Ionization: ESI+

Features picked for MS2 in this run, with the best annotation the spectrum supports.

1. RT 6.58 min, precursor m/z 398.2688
398.269|1000 <precursor>
375.138|27
314.729|33
313.179|79 <C20H25O3+ (loss of C5H11N)>
276.232|65 <C18H30NO+>
175.076|39 <C11H11O2+>
161.060|95 <C10H9O2+>
149.133|27 <C11H17+>
149.023|25
137.020|22
136.048|48
135.117|42
135.044|762 <C8H7O2+>
131.049|31 <C9H7O+>
121.101|39 <C9H13+>
112.076|172 <C6H10NO+>
111.044|30
109.101|60
107.086|37
102.066|28
98.097|451 <C6H12N+>
95.085|66 <C7H11+>
93.070|43
91.888|46
86.097|703 <C5H12N+>
84.081|340 <C5H10N+>
81.070|90
71.086|31
69.070|97 <C5H9+>
67.059|28
67.055|53 <C5H7+>
57.070|37
Level 3: related to the [M+H]+ ion of Piperolein B, O=C(CCCCCCC=Cc1ccc2c(c1)OCO2)N1CCCCC1, with +C4H6 (+54.0470 Da). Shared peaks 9, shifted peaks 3. Ion C25H36NO3+, neutral C25H35NO3. The formula is firmer than the structure.

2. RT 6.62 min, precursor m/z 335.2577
335.258|1000 <precursor>
317.248|208 <C21H33O2+ (loss of H2O)>
295.117|112
279.196|229 <C17H27O3+ (loss of C4H8)>
269.097|73
226.953|92
200.952|72
165.128|111 <C11H17O+>
158.964|104
151.097|98
145.101|99 <C11H13+>
139.113|77 <C9H15O+>
130.138|68
125.060|93 <C7H9O2+>
123.081|141 <C8H11O+>
121.101|63 <C9H13+>
119.086|84 <C9H11+>
115.076|194 <C6H11O2+>
113.060|163 <C6H9O2+>
109.101|90 <C8H13+>
109.065|722 <C7H9O+>
101.060|193 <C5H9O2+>
99.044|100 <C5H7O2+>
97.101|86 <C7H13+>
97.065|281 <C6H9O+>
95.086|185 <C7H11+>
93.070|96 <C7H9+>
90.977|245
89.060|99
83.086|106 <C6H11+>
81.911|65
81.070|231 <C6H9+>
77.966|67
71.086|88 <C5H11+>
69.070|134 <C5H9+>
64.978|66
Composition C21H35O3+; not identified further.

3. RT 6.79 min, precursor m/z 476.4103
473.298|210
383.219|225
231.270|196
231.211|214 <C17H27+>
205.045|232
159.117|311 <C12H15+>
149.133|453 <C11H17+>
147.117|340 <C11H15+>
135.117|450 <C10H15+>
133.101|403 <C10H13+>
133.086|216
123.117|540 <C9H15+>
123.081|234 <C8H11O+>
121.101|1000 <C9H13+>
119.086|287 <C9H11+>
109.101|914 <C8H13+>
107.086|702 <C8H11+>
105.070|875 <C8H9+>
105.067|177
97.065|279 <C6H9O+>
95.086|970 <C7H11+>
93.070|387 <C7H9+>
91.888|190
89.060|202
81.070|734 <C6H9+>
76.983|170
71.086|209 <C5H11+>
69.070|539 <C5H9+>
67.054|225 <C5H7+>
59.050|201 <C3H7O+>
55.055|276 <C4H7+>
53.034|387
C30H54NO3+; most likely C30H50O3 as [M+NH4]+. No structure assigned.

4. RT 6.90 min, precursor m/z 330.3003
313.273|140 <C19H37O3+ (loss of NH3)>
300.261|215
299.258|1000 <C18H35O3+ (loss of CH5N)>
281.247|201 <C18H33O2+ (loss of CH7NO)>
264.240|83
263.237|259 <C18H31O+ (loss of CH9NO2)>
253.253|103 <C17H33O+ (loss of C2H7NO2)>
245.226|287 <C18H29+ (loss of CH11NO3)>
207.125|129
193.159|95
169.086|118
149.133|96 <C11H17+>
149.060|458
141.128|309 <C9H17O+>
135.117|160 <C10H15+>
133.102|153 <C10H13+>
125.133|84 <C9H17+>
124.087|110
123.117|266 <C9H15+>
123.080|145 <C8H11O+>
121.101|83 <C9H13+>
111.117|225 <C8H15+>
109.101|107 <C8H13+>
107.086|170 <C8H11+>
97.101|411 <C7H13+>
97.065|89 <C6H9O+>
95.086|178 <C7H11+>
85.065|89 <C5H9O+>
83.086|273 <C6H11+>
81.070|419 <C6H9+>
72.081|145
71.086|281 <C5H11+>
69.070|283 <C5H9+>
67.055|144 <C5H7+>
57.070|303 <C4H9+>
55.055|164 <C4H7+>
Composition C19H40NO3+; not identified further.
